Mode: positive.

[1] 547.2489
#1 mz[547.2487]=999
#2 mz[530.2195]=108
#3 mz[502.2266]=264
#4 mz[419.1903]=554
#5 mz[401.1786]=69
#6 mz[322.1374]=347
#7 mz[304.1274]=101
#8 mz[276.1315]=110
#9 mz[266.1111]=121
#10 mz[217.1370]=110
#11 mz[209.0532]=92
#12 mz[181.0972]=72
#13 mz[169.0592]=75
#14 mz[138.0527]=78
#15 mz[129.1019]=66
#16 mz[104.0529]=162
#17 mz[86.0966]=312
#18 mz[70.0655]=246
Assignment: Composition C23H36N6NaO8+; not identified further. Class: Polypeptides. Elutes at 2.4 min.
Assigned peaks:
70.0655 C4H8N+
86.0966 C5H12N+
129.1019 C6H13N2O+
138.0527 C5H9NNaO2+
169.0592 C5H10N2NaO3+
181.0972 C9H13N2O2+
209.0532 C7H10N2NaO4+
266.1111 C10H17N3NaO4+
276.1315 C12H19N3NaO3+
304.1274 C13H19N3NaO4+
322.1374 C13H21N3NaO5+
419.1903 C18H28N4NaO6+
502.2266 C22H33N5NaO7+
547.2487 C23H36N6NaO8+ precursor

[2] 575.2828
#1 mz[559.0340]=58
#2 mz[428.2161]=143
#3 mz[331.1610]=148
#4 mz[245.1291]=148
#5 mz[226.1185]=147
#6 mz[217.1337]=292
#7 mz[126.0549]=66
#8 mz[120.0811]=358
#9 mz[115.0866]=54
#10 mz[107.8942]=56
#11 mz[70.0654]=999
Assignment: Likely formula C27H38N6O8 ([M+H]+, ion C27H39N6O8+). Class: Polypeptides. Elutes at 1.5 min.
Structure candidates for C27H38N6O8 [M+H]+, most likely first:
NC(=O)CCC(NC(=O)C1CCCN1C(=O)C1CCCN1C(=O)C(N)Cc1ccccc1)C(=O)NC(CO)C(=O)O 54%
other 46%
Assigned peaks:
70.0654 C4H8N+
115.0866 C5H11N2O+
120.0811 C8H10N+
126.0549 C6H8NO2+
217.1337 C13H17N2O+
226.1185 C10H16N3O3+
245.1291 C14H17N2O2+
331.1610 C13H23N4O6+

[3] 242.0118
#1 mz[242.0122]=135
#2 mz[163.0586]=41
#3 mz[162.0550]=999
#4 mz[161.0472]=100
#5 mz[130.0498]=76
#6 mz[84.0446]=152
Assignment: Likely formula C9H7NO5S ([M+H]+, ion C9H8NO5S+). Elutes at 1.8 min.
Structure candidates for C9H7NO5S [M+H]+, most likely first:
(8-hydroxyquinolin-5-yl) hydrogen sulfate, O=S(=O)(O)Oc1ccc(O)c2ncccc12 18%
other 82%
Assigned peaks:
162.0550 C9H8NO2+
242.0122 C9H8NO5S+ precursor

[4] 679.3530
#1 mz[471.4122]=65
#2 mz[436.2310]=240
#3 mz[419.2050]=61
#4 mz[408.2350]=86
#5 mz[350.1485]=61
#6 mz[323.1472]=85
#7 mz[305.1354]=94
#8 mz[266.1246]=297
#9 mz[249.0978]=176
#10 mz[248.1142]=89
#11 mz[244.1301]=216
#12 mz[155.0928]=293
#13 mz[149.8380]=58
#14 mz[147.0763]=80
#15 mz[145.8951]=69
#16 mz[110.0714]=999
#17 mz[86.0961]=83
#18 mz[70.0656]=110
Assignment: Likely formula C29H46N10O9 ([M+H]+, ion C29H47N10O9+). Elutes at 0.7 min.
Structure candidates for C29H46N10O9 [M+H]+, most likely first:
CC(C)CC(NC(=O)CNC(=O)C(CCC(N)=O)NC(=O)C(N)Cc1cnc[nH]1)C(=O)N1CCCC1C(=O)NC(CCC(N)=O)C(=O)O 30%
CCC(C)C(NC(=O)CNC(=O)C(CCC(N)=O)NC(=O)C(N)Cc1cnc[nH]1)C(=O)N1CCCC1C(=O)NC(CCC(N)=O)C(=O)O (in silico) 5%
other 65%
Assigned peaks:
70.0656 C4H8N+
86.0961 C5H12N+
110.0714 C5H8N3+
147.0763 C5H11N2O3+
155.0928 C6H11N4O+
248.1142 C11H14N5O2+
266.1246 C11H16N5O3+
436.2310 C19H30N7O5+

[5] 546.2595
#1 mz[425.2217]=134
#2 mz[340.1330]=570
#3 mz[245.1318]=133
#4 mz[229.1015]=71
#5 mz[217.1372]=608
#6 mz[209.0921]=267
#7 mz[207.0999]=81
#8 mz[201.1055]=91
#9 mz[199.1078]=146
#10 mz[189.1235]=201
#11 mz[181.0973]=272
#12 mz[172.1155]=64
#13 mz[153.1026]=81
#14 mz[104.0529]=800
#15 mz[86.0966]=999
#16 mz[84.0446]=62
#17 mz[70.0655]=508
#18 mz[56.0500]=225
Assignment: Likely formula C23H39N5O8S ([M+H]+, ion C23H40N5O8S+). Elutes at 2.5 min.
Structure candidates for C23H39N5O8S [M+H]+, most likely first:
CSCCC(NC(=O)C1CCCN1C(=O)C(N)CCC(=O)O)C(=O)NC(CC(C)C)C(=O)NCC(=O)O (in silico) 12%
CCC(C)C(NC(=O)C(CCSC)NC(=O)C1CCCN1C(=O)C(N)CCC(=O)O)C(=O)NCC(=O)O (in silico) 4%
other 84%
Assigned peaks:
56.0500 C3H6N+
70.0655 C4H8N+
84.0446 C4H6NO+
86.0966 C5H12N+
104.0529 C4H10NS+
153.1026 C8H13N2O+
172.1155 C9H18NS+
181.0973 C9H13N2O2+
189.1235 C8H17N2O3+
199.1078 C9H15N2O3+
201.1055 C9H17N2OS+
209.0921 C10H13N2O3+
217.1372 C10H21N2OS+
340.1330 C15H22N3O4S+

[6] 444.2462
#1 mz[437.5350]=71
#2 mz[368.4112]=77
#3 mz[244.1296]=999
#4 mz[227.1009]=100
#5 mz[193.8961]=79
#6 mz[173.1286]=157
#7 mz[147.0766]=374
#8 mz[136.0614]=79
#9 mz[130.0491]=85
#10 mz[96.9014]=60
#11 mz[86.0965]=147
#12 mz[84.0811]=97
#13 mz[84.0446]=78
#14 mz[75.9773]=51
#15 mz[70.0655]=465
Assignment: Likely formula C19H33N5O7 ([M+H]+, ion C19H34N5O7+). Elutes at 0.8 min.
Assigned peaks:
70.0655 C4H8N+
84.0446 C4H6NO+
84.0811 C5H10N+
86.0965 C5H12N+
130.0491 C5H8NO3+
147.0766 C5H11N2O3+
173.1286 C8H17N2O2+
244.1296 C10H18N3O4+

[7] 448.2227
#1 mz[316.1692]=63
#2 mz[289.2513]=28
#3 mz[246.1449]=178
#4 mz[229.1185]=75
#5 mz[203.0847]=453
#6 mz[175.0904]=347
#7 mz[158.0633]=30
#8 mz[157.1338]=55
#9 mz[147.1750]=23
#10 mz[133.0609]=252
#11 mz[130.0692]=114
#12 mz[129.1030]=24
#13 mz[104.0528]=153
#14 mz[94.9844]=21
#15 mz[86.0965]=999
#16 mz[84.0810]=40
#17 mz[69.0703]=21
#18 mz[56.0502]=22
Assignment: Likely formula C18H33N5O6S ([M+H]+, ion C18H34N5O6S+). Elutes at 1.4 min.
Assigned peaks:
86.0965 C5H12N+
104.0528 C4H10NS+
130.0692 C6H12NS+
133.0609 C4H9N2O3+
157.1338 C8H17N2O+
175.0904 C7H15N2OS+
229.1185 C10H17N2O4+
246.1449 C10H20N3O4+
316.1692 C14H26N3O3S+

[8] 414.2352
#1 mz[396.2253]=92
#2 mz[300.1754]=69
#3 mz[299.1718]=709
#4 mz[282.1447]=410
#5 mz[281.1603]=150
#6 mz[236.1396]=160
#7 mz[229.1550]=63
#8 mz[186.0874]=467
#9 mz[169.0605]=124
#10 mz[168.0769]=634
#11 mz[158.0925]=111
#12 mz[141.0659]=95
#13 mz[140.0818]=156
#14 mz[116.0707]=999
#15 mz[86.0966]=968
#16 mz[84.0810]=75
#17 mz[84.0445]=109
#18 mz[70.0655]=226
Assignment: Likely formula C18H31N5O6 ([M+H]+, ion C18H32N5O6+). Class: Polypeptides. Elutes at 2.2 min.
Assigned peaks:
70.0655 C4H8N+
84.0445 C4H6NO+
84.0810 C5H10N+
86.0966 C5H12N+
116.0707 C5H10NO2+
140.0818 C6H10N3O+
141.0659 C6H9N2O2+
158.0925 C6H12N3O2+
168.0769 C7H10N3O2+
169.0605 C7H9N2O3+
186.0874 C7H12N3O3+
229.1550 C11H21N2O3+
236.1396 C12H18N3O2+
281.1603 C13H21N4O3+
282.1447 C13H20N3O4+
299.1718 C13H23N4O4+
396.2253 C18H30N5O5+

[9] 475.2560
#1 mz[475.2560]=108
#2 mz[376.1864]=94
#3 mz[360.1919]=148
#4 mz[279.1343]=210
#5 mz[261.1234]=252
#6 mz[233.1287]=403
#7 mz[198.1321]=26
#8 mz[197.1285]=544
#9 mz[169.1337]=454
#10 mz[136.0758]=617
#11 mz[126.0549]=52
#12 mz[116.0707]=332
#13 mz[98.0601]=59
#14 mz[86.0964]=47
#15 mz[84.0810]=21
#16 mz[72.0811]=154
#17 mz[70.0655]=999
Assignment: Likely formula C24H34N4O6 ([M+H]+, ion C24H35N4O6+). Elutes at 2.5 min.
Structure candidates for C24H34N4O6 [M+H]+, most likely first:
CC(C)C(N)C(=O)N1CCCC1C(=O)NC(Cc1ccc(O)cc1)C(=O)N1CCCC1C(=O)O (in silico) 22%
other 78%
Assigned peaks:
70.0655 C4H8N+
72.0811 C4H10N+
86.0964 C5H12N+
98.0601 C5H8NO+
116.0707 C5H10NO2+
126.0549 C6H8NO2+
136.0758 C8H10NO+
169.1337 C9H17N2O+
197.1285 C10H17N2O2+
233.1287 C13H17N2O2+
261.1234 C14H17N2O3+
279.1343 C14H19N2O4+
360.1919 C19H26N3O4+
376.1864 C19H26N3O5+
475.2560 C24H35N4O6+ precursor

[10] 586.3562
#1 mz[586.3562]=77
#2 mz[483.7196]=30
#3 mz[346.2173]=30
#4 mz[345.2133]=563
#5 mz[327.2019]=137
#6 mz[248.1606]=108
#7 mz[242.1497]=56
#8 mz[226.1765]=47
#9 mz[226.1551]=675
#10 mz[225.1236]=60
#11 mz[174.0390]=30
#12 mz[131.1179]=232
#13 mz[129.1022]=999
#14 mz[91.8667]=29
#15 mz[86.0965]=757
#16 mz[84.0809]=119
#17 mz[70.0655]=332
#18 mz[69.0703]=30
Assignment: Likely formula C26H47N7O8 ([M+H]+, ion C26H48N7O8+). Elutes at 0.4 min.
Assigned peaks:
70.0655 C4H8N+
84.0809 C5H10N+
86.0965 C5H12N+
129.1022 C6H13N2O+
131.1179 C6H15N2O+
225.1236 C11H17N2O3+
226.1551 C11H20N3O2+
242.1497 C11H20N3O3+
248.1606 C10H22N3O4+
345.2133 C15H29N4O5+
586.3562 C26H48N7O8+ precursor

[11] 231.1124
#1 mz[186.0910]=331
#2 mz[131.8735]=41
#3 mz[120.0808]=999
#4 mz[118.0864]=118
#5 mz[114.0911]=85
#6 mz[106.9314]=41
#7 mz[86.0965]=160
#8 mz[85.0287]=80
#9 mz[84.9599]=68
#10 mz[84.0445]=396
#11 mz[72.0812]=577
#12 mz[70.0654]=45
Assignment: Composition C13H15N2O2+; not identified further. Elutes at 1.1 min.
Assigned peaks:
70.0654 C4H8N+
72.0812 C4H10N+
84.0445 C4H6NO+
85.0287 C4H5O2+
120.0808 C8H10N+
186.0910 C12H12NO+

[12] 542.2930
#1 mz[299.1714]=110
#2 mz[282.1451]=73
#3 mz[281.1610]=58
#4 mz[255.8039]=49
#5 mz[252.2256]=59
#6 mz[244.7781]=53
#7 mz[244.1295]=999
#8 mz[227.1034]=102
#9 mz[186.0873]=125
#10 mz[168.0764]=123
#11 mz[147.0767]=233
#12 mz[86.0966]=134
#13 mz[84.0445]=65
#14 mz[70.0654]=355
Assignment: Likely formula C23H39N7O8 ([M+H]+, ion C23H40N7O8+). Elutes at 1.4 min.
Structure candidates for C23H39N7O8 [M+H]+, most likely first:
CC(C)CC(NC(=O)CNC(=O)C(N)CCC(N)=O)C(=O)N1CCCC1C(=O)NC(CCC(N)=O)C(=O)O (in silico) 10%
CCC(C)C(NC(=O)CNC(=O)C(N)CCC(N)=O)C(=O)N1CCCC1C(=O)NC(CCC(N)=O)C(=O)O (in silico) 3%
other 87%
Assigned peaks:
70.0654 C4H8N+
84.0445 C4H6NO+
86.0966 C5H12N+
147.0767 C5H11N2O3+
168.0764 C7H10N3O2+
186.0873 C7H12N3O3+
244.1295 C10H18N3O4+
281.1610 C13H21N4O3+
282.1451 C13H20N3O4+
299.1714 C13H23N4O4+

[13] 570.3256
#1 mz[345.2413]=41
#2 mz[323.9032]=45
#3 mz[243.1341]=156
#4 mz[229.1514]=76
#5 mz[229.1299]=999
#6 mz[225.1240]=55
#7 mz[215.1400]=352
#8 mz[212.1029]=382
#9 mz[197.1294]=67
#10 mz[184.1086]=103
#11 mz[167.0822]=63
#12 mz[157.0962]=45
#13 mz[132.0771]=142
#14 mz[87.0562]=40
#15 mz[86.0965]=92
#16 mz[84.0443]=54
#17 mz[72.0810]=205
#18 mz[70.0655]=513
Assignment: Likely formula C25H43N7O8 ([M+H]+, ion C25H44N7O8+). Elutes at 2.0 min.
Assigned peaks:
70.0655 C4H8N+
72.0810 C4H10N+
84.0443 C4H6NO+
86.0965 C5H12N+
87.0562 C3H7N2O+
132.0771 C4H10N3O2+
167.0822 C8H11N2O2+
184.1086 C8H14N3O2+
197.1294 C10H17N2O2+
212.1029 C9H14N3O3+
215.1400 C10H19N2O3+
225.1240 C11H17N2O3+
229.1299 C9H17N4O3+
243.1341 C11H19N2O4+

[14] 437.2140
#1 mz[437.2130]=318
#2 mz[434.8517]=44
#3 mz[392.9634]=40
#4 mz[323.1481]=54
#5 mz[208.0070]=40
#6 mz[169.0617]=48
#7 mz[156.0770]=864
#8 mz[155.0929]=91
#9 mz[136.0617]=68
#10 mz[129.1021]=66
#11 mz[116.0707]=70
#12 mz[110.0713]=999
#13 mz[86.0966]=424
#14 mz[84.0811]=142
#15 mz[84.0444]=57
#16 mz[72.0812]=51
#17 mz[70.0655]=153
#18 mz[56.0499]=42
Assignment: Composition C19H29N6O6+; not identified further. Class: Polypeptides. Elutes at 0.6 min.
Assigned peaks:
56.0499 C3H6N+
70.0655 C4H8N+
72.0812 C4H10N+
84.0444 C4H6NO+
84.0811 C5H10N+
86.0966 C5H12N+
110.0713 C5H8N3+
116.0707 C5H10NO2+
129.1021 C6H13N2O+
136.0617 C5H6N5+
155.0929 C6H11N4O+
156.0770 C6H10N3O2+
169.0617 C7H9N2O3+
437.2130 C19H29N6O6+ precursor

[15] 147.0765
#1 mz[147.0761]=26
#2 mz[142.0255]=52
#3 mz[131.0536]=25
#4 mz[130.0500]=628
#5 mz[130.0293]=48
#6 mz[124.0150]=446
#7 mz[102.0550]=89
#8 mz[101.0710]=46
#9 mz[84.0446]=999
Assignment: C5H10N2O3, seen as [M+H]+. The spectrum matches Glutamine, C(CC(N)C(=O)O)C(N)=O (MSI level 2). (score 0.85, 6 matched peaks). Elutes at 2.1 min.
Assigned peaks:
84.0446 C4H6NO+
101.0710 C4H9N2O+
102.0550 C4H8NO2+
130.0500 C5H8NO3+
147.0761 C5H11N2O3+ precursor

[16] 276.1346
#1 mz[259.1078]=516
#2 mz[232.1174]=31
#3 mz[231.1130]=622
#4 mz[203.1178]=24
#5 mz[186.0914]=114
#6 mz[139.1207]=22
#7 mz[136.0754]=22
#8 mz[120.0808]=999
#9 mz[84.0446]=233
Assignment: Composition C14H18N3O3+; not identified further. Elutes at 1.1 min.
Structure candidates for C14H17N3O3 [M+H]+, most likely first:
Cyclo(S-Phe-S-Gln), NC(=O)CCC1NC(=O)C(Cc2ccccc2)NC1=O 30%
other 70%
Assigned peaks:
84.0446 C4H6NO+
120.0808 C8H10N+
186.0914 C12H12NO+
231.1130 C13H15N2O2+
259.1078 C14H15N2O3+

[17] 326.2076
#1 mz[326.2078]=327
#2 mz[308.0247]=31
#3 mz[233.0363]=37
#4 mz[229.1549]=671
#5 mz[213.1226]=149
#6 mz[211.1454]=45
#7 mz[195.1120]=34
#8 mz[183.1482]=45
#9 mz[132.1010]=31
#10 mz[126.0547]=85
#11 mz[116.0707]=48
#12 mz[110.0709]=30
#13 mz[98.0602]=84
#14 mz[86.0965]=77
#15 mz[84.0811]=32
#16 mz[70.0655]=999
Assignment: Likely formula C16H27N3O4 ([M+H]+, ion C16H28N3O4+). Elutes at 1.6 min.
Structure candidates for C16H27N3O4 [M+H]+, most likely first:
Pro-Ile-Pro, CCC(C)C(NC(=O)C1CCCN1)C(=O)N1CCCC1C(=O)O 10%
Ile-Pro-Pro, CCC(C)C(N)C(=O)N1CCCC1C(=O)N1CCCC1C(=O)O 8%
Pro-Leu-Pro, CC(C)CC(NC(=O)C1CCCN1)C(=O)N1CCCC1C(=O)O 7%
other 75%
Assigned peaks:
70.0655 C4H8N+
86.0965 C5H12N+
98.0602 C5H8NO+
116.0707 C5H10NO2+
126.0547 C6H8NO2+
213.1226 C10H17N2O3+
229.1549 C11H21N2O3+
326.2078 C16H28N3O4+ precursor

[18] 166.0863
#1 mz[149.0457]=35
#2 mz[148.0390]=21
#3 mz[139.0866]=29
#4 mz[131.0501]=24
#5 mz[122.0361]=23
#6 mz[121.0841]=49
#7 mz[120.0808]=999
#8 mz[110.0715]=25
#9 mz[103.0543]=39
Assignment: Level 2: Phenylalanine | C9H11NO2 | [M+H]+ | NC(Cc1ccccc1)C(=O)O. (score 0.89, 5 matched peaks). Elutes at 0.5 min.
Assigned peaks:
103.0543 C8H7+
120.0808 C8H10N+
131.0501 C9H7O+

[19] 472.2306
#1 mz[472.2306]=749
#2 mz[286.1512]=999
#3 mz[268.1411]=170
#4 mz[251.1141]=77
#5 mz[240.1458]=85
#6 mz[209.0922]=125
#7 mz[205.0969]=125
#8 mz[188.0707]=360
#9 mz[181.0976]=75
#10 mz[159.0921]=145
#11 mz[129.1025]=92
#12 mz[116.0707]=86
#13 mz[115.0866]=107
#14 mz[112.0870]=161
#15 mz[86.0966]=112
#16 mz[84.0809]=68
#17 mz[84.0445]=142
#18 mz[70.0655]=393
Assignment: Likely formula C22H29N7O5 ([M+H]+, ion C22H30N7O5+). Elutes at 2.5 min.
Assigned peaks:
70.0655 C4H8N+
84.0445 C4H6NO+
84.0809 C5H10N+
86.0966 C5H12N+
112.0870 C5H10N3+
115.0866 C5H11N2O+
116.0707 C5H10NO2+
129.1025 C6H13N2O+
159.0921 C10H11N2+
181.0976 C9H13N2O2+
188.0707 C11H10NO2+
205.0969 C11H13N2O2+
209.0922 C10H13N2O3+
240.1458 C10H18N5O2+
251.1141 C11H15N4O3+
268.1411 C11H18N5O3+
286.1512 C11H20N5O4+
472.2306 C22H30N7O5+ precursor

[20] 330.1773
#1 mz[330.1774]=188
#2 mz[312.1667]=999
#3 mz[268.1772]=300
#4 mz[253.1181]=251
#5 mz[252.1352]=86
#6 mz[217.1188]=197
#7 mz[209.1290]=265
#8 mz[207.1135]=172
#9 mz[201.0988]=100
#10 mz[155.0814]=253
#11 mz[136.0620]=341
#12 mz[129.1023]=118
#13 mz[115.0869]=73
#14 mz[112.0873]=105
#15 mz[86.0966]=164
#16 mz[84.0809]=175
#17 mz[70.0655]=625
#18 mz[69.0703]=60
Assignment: Composition C13H24N5O5+; not identified further. Elutes at 0.9 min.
Assigned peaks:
69.0703 C5H9+
70.0655 C4H8N+
84.0809 C5H10N+
86.0966 C5H12N+
112.0873 C5H10N3+
115.0869 C5H11N2O+
129.1023 C6H13N2O+
136.0620 C5H6N5+
155.0814 C7H11N2O2+
201.0988 C7H13N4O3+
207.1135 C11H15N2O2+
209.1290 C11H17N2O2+
217.1188 C9H17N2O4+
252.1352 C12H18N3O3+
253.1181 C12H17N2O4+
268.1772 C12H22N5O2+
312.1667 C13H22N5O4+
330.1774 C13H24N5O5+ precursor

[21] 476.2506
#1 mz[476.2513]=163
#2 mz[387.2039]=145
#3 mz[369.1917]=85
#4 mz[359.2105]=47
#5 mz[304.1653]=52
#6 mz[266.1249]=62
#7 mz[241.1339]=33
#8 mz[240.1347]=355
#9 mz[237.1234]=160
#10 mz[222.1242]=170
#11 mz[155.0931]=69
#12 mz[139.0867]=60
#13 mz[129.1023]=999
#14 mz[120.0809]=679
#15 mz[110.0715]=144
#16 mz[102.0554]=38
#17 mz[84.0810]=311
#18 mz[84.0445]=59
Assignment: Composition C23H34N5O6+; not identified further. Class: Polypeptides. Elutes at 2.0 min.
Assigned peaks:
84.0445 C4H6NO+
84.0810 C5H10N+
110.0715 C5H8N3+
120.0809 C8H10N+
129.1023 C6H13N2O+
139.0867 C7H11N2O+
155.0931 C6H11N4O+
222.1242 C11H16N3O2+
237.1234 C12H17N2O3+
240.1347 C11H18N3O3+
266.1249 C11H16N5O3+
304.1653 C16H22N3O3+
369.1917 C20H25N4O3+
387.2039 C20H27N4O4+
476.2513 C23H34N5O6+ precursor

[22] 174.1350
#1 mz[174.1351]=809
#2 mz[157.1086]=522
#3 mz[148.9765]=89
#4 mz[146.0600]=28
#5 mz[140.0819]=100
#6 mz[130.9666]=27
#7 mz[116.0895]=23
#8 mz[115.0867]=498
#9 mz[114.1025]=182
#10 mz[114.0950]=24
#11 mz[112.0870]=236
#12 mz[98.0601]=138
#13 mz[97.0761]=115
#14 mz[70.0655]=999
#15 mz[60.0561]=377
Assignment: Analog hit: Arginine | N=C(N)NCCCC(N)C(=O)O | [M+H]+ | delta -0.9840 | +HN -O. Ion C6H16N5O+, neutral C6H15N5O. Likely change: O replaced by NH (such as acid to amide). The formula is firmer than the structure. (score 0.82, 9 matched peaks). Elutes at 2.0 min.
Assigned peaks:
70.0655 C4H8N+
97.0761 C5H9N2+
112.0870 C5H10N3+
114.1025 C5H12N3+
115.0867 C5H11N2O+
157.1086 C6H13N4O+
174.1351 C6H16N5O+ precursor

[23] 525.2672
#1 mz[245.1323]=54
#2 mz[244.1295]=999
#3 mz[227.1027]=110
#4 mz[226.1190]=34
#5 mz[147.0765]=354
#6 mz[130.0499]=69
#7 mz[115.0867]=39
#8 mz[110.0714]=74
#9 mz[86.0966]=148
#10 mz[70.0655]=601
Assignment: Composition C23H37N6O8+; not identified further. Elutes at 2.4 min.
Assigned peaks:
70.0655 C4H8N+
86.0966 C5H12N+
110.0714 C5H8N3+
130.0499 C5H8NO3+
147.0765 C5H11N2O3+
227.1027 C10H15N2O4+
244.1295 C10H18N3O4+

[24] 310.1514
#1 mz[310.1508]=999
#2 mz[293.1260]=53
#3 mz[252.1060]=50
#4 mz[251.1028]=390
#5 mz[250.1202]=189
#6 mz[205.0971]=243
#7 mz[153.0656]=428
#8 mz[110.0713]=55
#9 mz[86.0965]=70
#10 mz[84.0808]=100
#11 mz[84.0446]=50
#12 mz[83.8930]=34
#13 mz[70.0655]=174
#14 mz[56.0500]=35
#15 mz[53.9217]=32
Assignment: Likely formula C13H19N5O4 ([M+H]+, ion C13H20N5O4+). Class: Carboxylic acids and derivatives. Elutes at 0.8 min.
Assigned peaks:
56.0500 C3H6N+
70.0655 C4H8N+
84.0446 C4H6NO+
84.0808 C5H10N+
86.0965 C5H12N+
110.0713 C5H8N3+
153.0656 C7H9N2O2+
205.0971 C11H13N2O2+
251.1028 C12H15N2O4+
310.1508 C13H20N5O4+ precursor

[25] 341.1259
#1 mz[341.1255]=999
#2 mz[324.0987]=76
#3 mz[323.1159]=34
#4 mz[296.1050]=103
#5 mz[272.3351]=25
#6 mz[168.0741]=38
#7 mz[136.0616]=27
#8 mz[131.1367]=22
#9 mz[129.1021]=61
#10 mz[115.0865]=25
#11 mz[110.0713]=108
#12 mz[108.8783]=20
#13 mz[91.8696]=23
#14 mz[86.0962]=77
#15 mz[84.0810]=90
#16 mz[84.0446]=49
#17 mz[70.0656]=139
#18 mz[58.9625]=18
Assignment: Likely formula C12H22N4O4S ([M+Na]+, ion C12H22N4NaO4S+). Elutes at 0.6 min.
Structure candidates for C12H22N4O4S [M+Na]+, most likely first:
CSCCC(NC(C)=O)C(=O)NC(CCC(N)=O)C(N)=O (in silico) 12%
other 88%
Assigned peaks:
70.0656 C4H8N+
84.0446 C4H6NO+
84.0810 C5H10N+
86.0962 C5H12N+
110.0713 C5H8N3+
115.0865 C5H11N2O+
129.1021 C6H13N2O+
168.0741 C5H11N3NaO2+
296.1050 C11H19N3NaO3S+
323.1159 C12H20N4NaO3S+
324.0987 C12H19N3NaO4S+
341.1255 C12H22N4NaO4S+ precursor

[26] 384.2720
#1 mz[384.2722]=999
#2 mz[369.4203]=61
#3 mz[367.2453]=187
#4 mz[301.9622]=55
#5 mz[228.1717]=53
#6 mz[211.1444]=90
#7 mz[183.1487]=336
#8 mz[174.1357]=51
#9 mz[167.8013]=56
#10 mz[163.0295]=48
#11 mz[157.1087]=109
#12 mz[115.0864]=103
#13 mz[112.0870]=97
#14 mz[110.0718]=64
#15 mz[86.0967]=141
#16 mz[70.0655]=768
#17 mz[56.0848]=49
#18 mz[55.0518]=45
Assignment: Likely formula C17H33N7O3 ([M+H]+, ion C17H34N7O3+). Elutes at 1.5 min.
Structure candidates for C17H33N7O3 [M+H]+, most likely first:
CCC(C)C(NC(=O)C1CCCN1)C(=O)NC(CCCNC(=N)N)C(N)=O (in silico) 10%
CC(C)CC(NC(=O)C1CCCN1)C(=O)NC(CCCNC(=N)N)C(N)=O (in silico) 3%
other 87%
Assigned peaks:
70.0655 C4H8N+
86.0967 C5H12N+
110.0718 C5H8N3+
112.0870 C5H10N3+
115.0864 C5H11N2O+
157.1087 C6H13N4O+
174.1357 C6H16N5O+
183.1487 C10H19N2O+
211.1444 C11H19N2O2+
228.1717 C11H22N3O2+
367.2453 C17H31N6O3+
384.2722 C17H34N7O3+ precursor

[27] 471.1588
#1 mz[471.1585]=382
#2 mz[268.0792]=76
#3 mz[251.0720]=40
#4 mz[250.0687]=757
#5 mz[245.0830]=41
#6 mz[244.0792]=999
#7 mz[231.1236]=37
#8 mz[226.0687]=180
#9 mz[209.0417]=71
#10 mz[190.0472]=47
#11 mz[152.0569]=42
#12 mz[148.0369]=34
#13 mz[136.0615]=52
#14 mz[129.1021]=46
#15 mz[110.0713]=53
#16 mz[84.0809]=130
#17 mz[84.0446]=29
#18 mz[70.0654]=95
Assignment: Likely formula C18H28N2O11 ([M+Na]+, ion C18H28N2NaO11+). Elutes at 0.6 min.
Assigned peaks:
70.0654 C4H8N+
84.0809 C5H10N+
129.1021 C6H13N2O+
136.0615 C4H10NO4+
190.0472 C8H9NNaO3+
209.0417 C8H10NaO5+
226.0687 C8H13NNaO5+
244.0792 C8H15NNaO6+
250.0687 C10H13NNaO5+
268.0792 C10H15NNaO6+
471.1585 C18H28N2NaO11+ precursor

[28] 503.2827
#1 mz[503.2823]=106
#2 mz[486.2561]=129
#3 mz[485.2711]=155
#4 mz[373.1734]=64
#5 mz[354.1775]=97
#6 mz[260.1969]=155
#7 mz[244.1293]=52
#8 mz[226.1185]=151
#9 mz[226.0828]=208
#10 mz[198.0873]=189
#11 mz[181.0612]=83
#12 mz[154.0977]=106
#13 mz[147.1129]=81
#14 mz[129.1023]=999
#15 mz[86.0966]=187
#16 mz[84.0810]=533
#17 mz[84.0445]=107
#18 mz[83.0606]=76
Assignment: Likely formula C21H38N6O8 ([M+H]+, ion C21H39N6O8+). Elutes at 2.0 min.
Structure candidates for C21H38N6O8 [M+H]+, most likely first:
CC(C)CC(NC(=O)C(CCCCN)NC(=O)C(CC(=O)O)NC(=O)C(N)CCC(N)=O)C(=O)O (in silico) 13%
CCC(C)C(NC(=O)C(CCCCN)NC(=O)C(CC(=O)O)NC(=O)C(N)CCC(N)=O)C(=O)O (in silico) 4%
other 83%
Assigned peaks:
83.0606 C4H7N2+
84.0445 C4H6NO+
84.0810 C5H10N+
86.0966 C5H12N+
129.1023 C6H13N2O+
147.1129 C6H15N2O2+
154.0977 C7H12N3O+
181.0612 C8H9N2O3+
198.0873 C8H12N3O3+
226.0828 C9H12N3O4+
226.1185 C10H16N3O3+
244.1293 C10H18N3O4+
260.1969 C12H26N3O3+
354.1775 C15H24N5O5+
485.2711 C21H37N6O7+
486.2561 C21H36N5O8+
503.2823 C21H39N6O8+ precursor

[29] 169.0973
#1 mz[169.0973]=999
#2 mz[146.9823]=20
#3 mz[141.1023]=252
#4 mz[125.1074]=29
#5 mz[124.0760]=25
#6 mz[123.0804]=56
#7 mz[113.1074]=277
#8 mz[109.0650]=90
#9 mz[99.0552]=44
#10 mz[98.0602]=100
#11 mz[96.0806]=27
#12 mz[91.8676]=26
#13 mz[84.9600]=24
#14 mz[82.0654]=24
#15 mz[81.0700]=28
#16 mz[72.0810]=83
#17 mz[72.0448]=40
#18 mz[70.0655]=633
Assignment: Composition C8H13N2O2+; not identified further. Elutes at 1.0 min.
Assigned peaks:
70.0655 C4H8N+
72.0448 C3H6NO+
72.0810 C4H10N+
81.0700 C6H9+
96.0806 C6H10N+
98.0602 C5H8NO+
99.0552 C4H7N2O+
109.0650 C7H9O+
113.1074 C6H13N2+
124.0760 C7H10NO+
125.1074 C7H13N2+
141.1023 C7H13N2O+
169.0973 C8H13N2O2+ precursor

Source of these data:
Sample origin: Pseudomonas psychrophila
MS platform: Q Exactive
Preparation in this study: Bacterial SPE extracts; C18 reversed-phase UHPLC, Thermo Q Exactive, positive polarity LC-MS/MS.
Sample: method: C18 RP, positive, Q Exactive
Title: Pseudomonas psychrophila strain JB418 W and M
Tags: bacteria, cheese culture
